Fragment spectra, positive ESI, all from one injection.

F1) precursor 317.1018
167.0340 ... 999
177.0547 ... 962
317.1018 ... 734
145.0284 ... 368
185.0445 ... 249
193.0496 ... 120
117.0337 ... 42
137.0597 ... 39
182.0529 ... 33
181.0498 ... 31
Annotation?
Ion C17H17O6+, likely [M+H]+ of C17H16O6; structure open. It comes off at 304 s.
Fragment ions: 117.0337 C8H5O+; 145.0284 C9H5O2+ (C8H12O4 lost); 167.0340 C8H7O4+ (C9H10O2 lost); 177.0547 C10H9O3+ (C7H8O3 lost); 185.0445 C8H9O5+ (C9H8O lost); 193.0496 C10H9O4+ (C7H8O2 lost); 317.1018 C17H17O6+ (precursor)
Chance of each structure for C17H16O6 [M+H]+: 10% COc1cc(O)c(C(=O)C=Cc2ccc(O)c(OC)c2)c(O)c1; 8% Eriodictyol 7,3'-dimethyl ether, COc1cc(O)c2c(c1)OC(c1ccc(O)c(OC)c1)CC2=O; 82% none of these

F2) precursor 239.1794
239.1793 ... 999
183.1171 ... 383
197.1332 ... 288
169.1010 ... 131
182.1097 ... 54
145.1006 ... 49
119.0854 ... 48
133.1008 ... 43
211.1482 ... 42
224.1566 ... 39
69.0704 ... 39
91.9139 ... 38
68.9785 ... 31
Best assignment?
Composition C18H23+; not identified further. It comes off at 316 s.
Fragment ions: 69.0704 C5H9+ (C13H14 lost); 119.0854 C9H11+ (C9H12 lost); 133.1008 C10H13+ (C8H10 lost); 145.1006 C11H13+ (C7H10 lost); 169.1010 C13H13+ (C5H10 lost); 182.1097 C14H14+•; 183.1171 C14H15+ (C4H8 lost); 197.1332 C15H17+ (C3H6 lost); 211.1482 C16H19+ (C2H4 lost); 224.1566 C17H20+•; 239.1793 C18H23+ (precursor)

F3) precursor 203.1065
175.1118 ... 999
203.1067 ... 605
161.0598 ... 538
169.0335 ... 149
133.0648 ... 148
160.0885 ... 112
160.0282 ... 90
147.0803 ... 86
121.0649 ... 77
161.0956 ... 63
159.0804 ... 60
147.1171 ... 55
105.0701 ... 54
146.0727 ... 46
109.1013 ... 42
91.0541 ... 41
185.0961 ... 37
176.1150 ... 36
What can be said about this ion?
Composition C13H15O2+; not identified further. It comes off at 302 s.
Fragment ions: 91.0541 C7H7+ (C6H8O2 lost); 105.0701 C8H9+ (C5H6O2 lost); 121.0649 C8H9O+ (C5H6O lost); 133.0648 C9H9O+ (C4H6O lost); 147.0803 C10H11O+ (C3H4O lost); 147.1171 C11H15+ (C2O2 lost); 159.0804 C11H11O+ (C2H4O lost); 160.0885 C11H12O+•; 161.0598 C10H9O2+ (C3H6 lost); 161.0956 C11H13O+ (C2H2O lost); 175.1118 C12H15O+ (CO lost); 203.1067 C13H15O2+ (precursor)

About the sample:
Organism: Mus musculus
Instrument: Q Exactive
Material: feces
Strain: C57BL/6N
Treatment: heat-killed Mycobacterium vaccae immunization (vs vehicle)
Time: day -1
Social defeat: SD
Method: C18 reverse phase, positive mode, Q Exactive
Latitude and longitude as deposited: 40.10 N, 107.25 W
Setting: chronic disruption of rhythms
Dataset: ONR Primary - Stool
